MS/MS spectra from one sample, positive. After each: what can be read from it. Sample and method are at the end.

Spectrum(spectrum_id="S1", precursor=150.1030, precursor_charge="1+", mz=[82.9246,91.0692,108.0814,133.0763,150.1033], intensity=[0.01,0.03,0.11,0.32,1.00], ion=["","","C7H10N+ (CH2N2 lost)","C8H9N2+ (NH3 lost)","C8H12N3+ precursor"])
Interpretation: Likely formula C8H11N3 ([M+H]+, ion C8H12N3+). Estimated probability 0.93. Retention 4.7 min. Collision energy 30.

Spectrum(spectrum_id="S2", precursor=494.3491, precursor_charge="1+", mz=[86.0603,104.0708,142.0868,186.1133,209.1329,319.2428,337.2538,422.3062,440.3173,458.3293], intensity=[0.08,0.39,0.09,0.13,0.08,0.16,0.27,0.15,1.00,0.22], ion=["C4H8NO+","C4H10NO2+","C7H12NO2+","C9H16NO3+","C16H17+","","","C28H40NO2+ (H8O4 lost)","C28H42NO3+ (3 H2O lost)",""])
Interpretation: Likely formula C28H47NO6 ([M+H]+, ion C28H48NO6+). Class: Steroids and steroid derivatives. Estimated probability 1.00. Retention 4.6 min. Collision energy 30.
Possible structures for C28H47NO6 [M+H]+ (probability): 5% CCOC(=O)CNC(=O)CCC(C)C1CCC2C3C(O)CC4CC(O)CCC4(C)C3CC(O)C12C; 5% CC(CCC(=O)NCCCC(=O)O)C1CCC2C3C(O)CC4CC(O)CCC4(C)C3CC(O)C12C (in silico); 90% none of these

Spectrum(spectrum_id="S3", precursor=245.0927, precursor_charge="1+", mz=[170.0605,181.0970,197.1740,245.0959], intensity=[1.00,0.04,0.03,0.02], ion=["C11H8NO+ (C2H5NO2 lost)","","",""])
Interpretation: Likely formula C13H12N2O3 ([M+H]+, ion C13H13N2O3+). Class: Carboxylic acids and derivatives. Estimated probability 0.99. Retention 4.5 min. Collision energy 30.
Possible structures for C13H12N2O3 [M+H]+ (probability): 16% Indolyl-3-acryloylglycine, O=C(O)CNC(=O)C=Cc1c[nH]c2ccccc12; 15% 2-[3-(1H-indol-2-yl)prop-2-enoylamino]acetic acid, O=C(O)CNC(=O)C=Cc1cc2ccccc2[nH]1; 3% 2-[(4-pyrrol-1-ylbenzoyl)amino]acetic acid, O=C(O)CNC(=O)c1ccc(-n2cccc2)cc1; 66% none of these

Spectrum(spectrum_id="S4", precursor=251.0493, precursor_charge="1+", mz=[59.0495,117.0911,163.0328,164.0168,200.1674,205.0437,206.0515,223.0548,251.0494], intensity=[0.12,0.03,0.39,0.03,0.02,1.00,0.41,0.11,0.10], ion=["C3H7O+","","C8H7N2S+ (C3H4O3 lost)","","","C10H9N2OS+ (CH2O2 lost)","C10H10N2OS+•","C10H11N2O2S+ (CO lost)","C11H11N2O3S+ precursor"])
Interpretation: Likely formula C11H10N2O3S ([M+H]+, ion C11H11N2O3S+). Estimated probability 0.86. Retention 4.7 min. Collision energy 30.

Spectrum(spectrum_id="S5", precursor=223.0544, precursor_charge="1+", mz=[139.0330,148.0633,153.0485,163.0328,181.0442,189.0662,190.0743,195.0584,205.0433,223.0541], intensity=[0.08,0.07,0.03,0.27,0.13,0.06,0.04,0.04,0.11,1.00], ion=["C6H7N2S+ (C4H4O2 lost)","C8H8N2O+•","C7H9N2S+ (C3H2O2 lost)","C8H7N2S+ (C2H4O2 lost)","C8H9N2OS+ (C2H2O lost)","C10H9N2O2+ (H2S lost)","C10H10N2O2+•","C9H11N2OS+ (CO lost)","C10H9N2OS+ (H2O lost)","C10H11N2O2S+ precursor"])
Interpretation: Likely formula C10H10N2O2S ([M+H]+, ion C10H11N2O2S+). Estimated probability 0.92. Retention 4.7 min. Collision energy 30.
Possible structures for C10H10N2O2S [M+H]+ (probability): 17% N-(3-oxo-4H-1,4-benzothiazin-6-yl)acetamide, CC(=O)Nc1ccc2c(c1)NC(=O)CS2; 8% CC(=O)Nc1ccc2c(c1)SCC(=O)N2 (in silico); 75% none of these

Spectrum(spectrum_id="S6", precursor=379.2961, precursor_charge="1+", mz=[67.0546,72.0810,81.0701,147.0812,245.1911,273.1854,290.2131,344.2595,361.2859,379.2962], intensity=[0.08,0.31,0.08,0.09,0.10,0.09,0.07,0.31,1.00,0.33], ion=["C5H7+","C4H10N+","C6H9+","C10H11O+","C17H25O+","","C18H28NO2+ (C4H11NO lost)","C22H34NO2+ (H2O + NH3 lost)","C22H37N2O2+ (H2O lost)","C22H39N2O3+ precursor"])
Interpretation: Likely formula C22H38N2O3 ([M+H]+, ion C22H39N2O3+). Estimated probability 0.90. Retention 5.0 min. Collision energy 30.

Spectrum(spectrum_id="S7", precursor=237.0700, precursor_charge="1+", mz=[162.0791,163.0329,163.0632,180.0361,195.0594,196.0432,204.0900,205.0437,206.0513,237.0699], intensity=[0.13,0.02,0.02,0.02,0.07,0.02,0.21,0.03,0.09,1.00], ion=["C9H10N2O+•","C8H7N2S+ (C3H6O2 lost)","","","C9H11N2OS+ (C2H2O lost)","C9H10NO2S+ (C2H3N lost)","C11H12N2O2+•","C10H9N2OS+ (CH4O lost)","C10H10N2OS+•","C11H13N2O2S+ precursor"])
Interpretation: Likely formula C11H12N2O2S ([M+H]+, ion C11H13N2O2S+). Estimated probability 0.81. Retention 4.5 min. Collision energy 30.

Spectrum(spectrum_id="S8", precursor=176.0711, precursor_charge="1+", mz=[81.0337,176.0714], intensity=[1.00,0.03], ion=["C5H5O+ (C5H5NO lost)","C10H10NO2+ precursor"])
Interpretation: The ion is C10H10NO2+. Estimated probability 0.98. Retention 4.5 min. Collision energy 30.

Spectrum(spectrum_id="S9", precursor=308.1864, precursor_charge="1+", mz=[60.0812,85.0286,123.0444,144.1026,147.0809,165.0916,215.1804,233.1911,249.1129,308.1864], intensity=[0.05,1.00,0.03,0.03,0.24,0.20,0.05,0.03,0.38,0.61], ion=["C3H10N+","C4H5O2+","","","C10H11O+","C10H13O2+","C16H23+ (CH3NO4 lost)","","C14H17O4+ (C3H9N lost)","C17H26NO4+ precursor"])
Interpretation: The ion is C17H26NO4+. Estimated probability 1.00. Retention 5.0 min. Collision energy 30.

Spectrum(spectrum_id="S10", precursor=328.1190, precursor_charge="1+", mz=[119.0492,147.0445,163.0392], intensity=[0.03,1.00,0.02], ion=["","C9H7O2+",""])
Interpretation: The ion is C18H18NO5+. Estimated probability 0.99. Retention 4.7 min. Collision energy 30.

Spectrum(spectrum_id="S11", precursor=508.3758, precursor_charge="1+", mz=[59.0608], intensity=[1.00], ion=["C2H7N2+"])
Interpretation: The ion is C28H50N3O5+. This ion alone may not settle the call. Estimated probability 0.98. Retention 5.1 min. Collision energy 30.

Spectrum(spectrum_id="S12", precursor=172.1197, precursor_charge="1+", mz=[59.0607,114.0664], intensity=[1.00,0.06], ion=["C2H7N2+","C4H8N3O+ (C2H6N2 lost)"])
Interpretation: The ion is C6H14N5O+. Estimated probability 0.98. Retention 5.1 min. Collision energy 30.

Spectrum(spectrum_id="S13", precursor=226.1194, precursor_charge="1+", mz=[70.0654,81.0702,84.0446,95.0858,107.0853,163.1490,173.1332,181.0978,209.0927,226.1203], intensity=[0.53,0.10,0.10,0.08,0.05,0.06,0.11,0.50,1.00,0.21], ion=["C4H8N+","C6H9+","C4H6NO+","C7H11+","C8H11+","","","C9H13N2O2+ (CH3NO lost)","C10H13N2O3+ (NH3 lost)","C10H16N3O3+ precursor"])
Interpretation: Likely formula C10H15N3O3 ([M+H]+, ion C10H16N3O3+). Class: Carboxylic acids and derivatives. Estimated probability 0.84. Retention 4.6 min. Collision energy 30.
Possible structures for C10H15N3O3 [M+H]+ (probability): 20% NC(=O)CCC1NC(=O)C2CCCN2C1=O (in silico); 4% NC(=O)C1CCC(=O)N2CCCC2C(=O)N1; 3% NC(=O)C1CCCN1C(=O)C1CCC(=O)N1; 73% none of these

Spectrum(spectrum_id="S14", precursor=257.1140, precursor_charge="1+", mz=[82.0650,108.0449,125.0713,149.0237,240.0872,257.1138], intensity=[0.04,0.12,0.64,0.03,0.25,1.00], ion=["C5H8N+","C6H6NO+","C6H9N2O+","C8H5O3+","C11H14NO5+ (NH3 lost)","C11H17N2O5+ precursor"])
Interpretation: Likely formula C11H16N2O5 ([M+H]+, ion C11H17N2O5+). Estimated probability 0.90. Retention 4.8 min. Collision energy 30.
Possible structures for C11H16N2O5 [M+H]+ (probability): 48% 1-(beta-Ribofuranosyl)-1,4-dihydronicotinamide, NC(=O)C1=CN(C2OC(CO)C(O)C2O)C=CC1; 3% NC(=O)C1=CN(C2(O)COC(CO)C2O)C=CC1; 49% none of these

Spectrum(spectrum_id="S15", precursor=286.2748, precursor_charge="1+", mz=[56.0499,67.0545,69.0701,81.0702,83.0858,95.0858,97.1013,238.2535,250.2537,268.2643], intensity=[0.06,0.03,0.04,0.04,0.03,0.04,0.03,0.13,0.09,1.00], ion=["C3H6N+","","C5H9+","","","C7H11+","","C16H32N+ (CH4O2 lost)","C17H32N+ (2 H2O lost)","C17H34NO+ (H2O lost)"])
Interpretation: The ion is C17H36NO2+. Class: Organooxygen compounds. Estimated probability 1.00. Retention 4.8 min. Collision energy 30.

Spectrum(spectrum_id="S16", precursor=136.0621, precursor_charge="1+", mz=[119.0357,121.0889,136.0621], intensity=[0.01,0.01,1.00], ion=["C5H3N4+ (NH3 lost)","","C5H6N5+ precursor"])
Interpretation: The ion is C5H6N5+. Estimated probability 0.99. Retention 4.8 min. Collision energy 30.

Spectrum(spectrum_id="S17", precursor=286.2021, precursor_charge="1+", mz=[60.0811,85.0286,97.1014,125.0964,144.1021,227.1285,286.2020], intensity=[0.12,1.00,0.06,0.03,0.02,0.19,0.79], ion=["C3H10N+","C4H5O2+","C7H13+","","","C12H19O4+ (C3H9N lost)","C15H28NO4+ precursor"])
Interpretation: The ion is C15H28NO4+. Class: Fatty Acyls. Estimated probability 1.00. Retention 5.0 min. Collision energy 30.

Spectrum(spectrum_id="S18", precursor=197.0675, precursor_charge="1+", mz=[84.0444,140.0459,158.0565,197.0675], intensity=[0.03,0.17,0.03,1.00], ion=["C4H6NO+","C5H6N3O2+ (C2H3NO lost)","C5H8N3O3+ (C2HN lost)","C7H9N4O3+ precursor"])
Interpretation: Likely formula C7H8N4O3 ([M+H]+, ion C7H9N4O3+). Estimated probability 0.96. Retention 4.5 min. Collision energy 30.
Possible structures for C7H8N4O3 [M+H]+ (probability): 16% 1,7-dimethyluric acid, Cn1c(=O)[nH]c2[nH]c(=O)n(C)c2c1=O; 84% none of these

Spectrum(spectrum_id="S19", precursor=283.1045, precursor_charge="1+", mz=[151.0619,196.7865,241.0988], intensity=[1.00,0.03,0.03], ion=["C6H7N4O+","",""])
Interpretation: Likely formula C11H14N4O5 ([M+H]+, ion C11H15N4O5+). Estimated probability 0.76. Retention 4.5 min. Collision energy 30.
Possible structures for C11H14N4O5 [M+H]+ (probability): 7% 6-O-methylinosine, COc1ncnc2c1ncn2C1OC(CO)C(O)C1O; 6% 1-Methylinosine, Cn1cnc2c(ncn2C2OC(CO)C(O)C2O)c1=O; 87% none of these

Spectrum(spectrum_id="S20", precursor=225.0700, precursor_charge="1+", mz=[126.0555,132.0685,139.0327,165.0487,169.0615,174.0792,179.0822,181.0434,207.0592,225.0699], intensity=[0.06,0.07,0.07,0.14,0.03,0.10,0.10,0.11,1.00,0.46], ion=["C6H8NO2+ (C4H5NS lost)","","C6H7N2S+ (C4H6O2 lost)","C8H9N2S+ (C2H4O2 lost)","","","C9H11N2O2+ (CH2S lost)","C8H9N2OS+ (C2H4O lost)","C10H11N2OS+ (H2O lost)","C10H13N2O2S+ precursor"])
Interpretation: Likely formula C10H12N2O2S ([M+H]+, ion C10H13N2O2S+). Class: Benzothiazines. Estimated probability 0.72. Retention 4.7 min. Collision energy 30.

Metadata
Acquired on: Thermo Q Exactive Plus Orbitrap
Study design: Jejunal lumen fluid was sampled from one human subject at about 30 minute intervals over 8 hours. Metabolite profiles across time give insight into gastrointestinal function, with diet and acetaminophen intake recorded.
Run type: pooled QC
Method: HILIC, positive mode
Sample: material: Jejunum
Title: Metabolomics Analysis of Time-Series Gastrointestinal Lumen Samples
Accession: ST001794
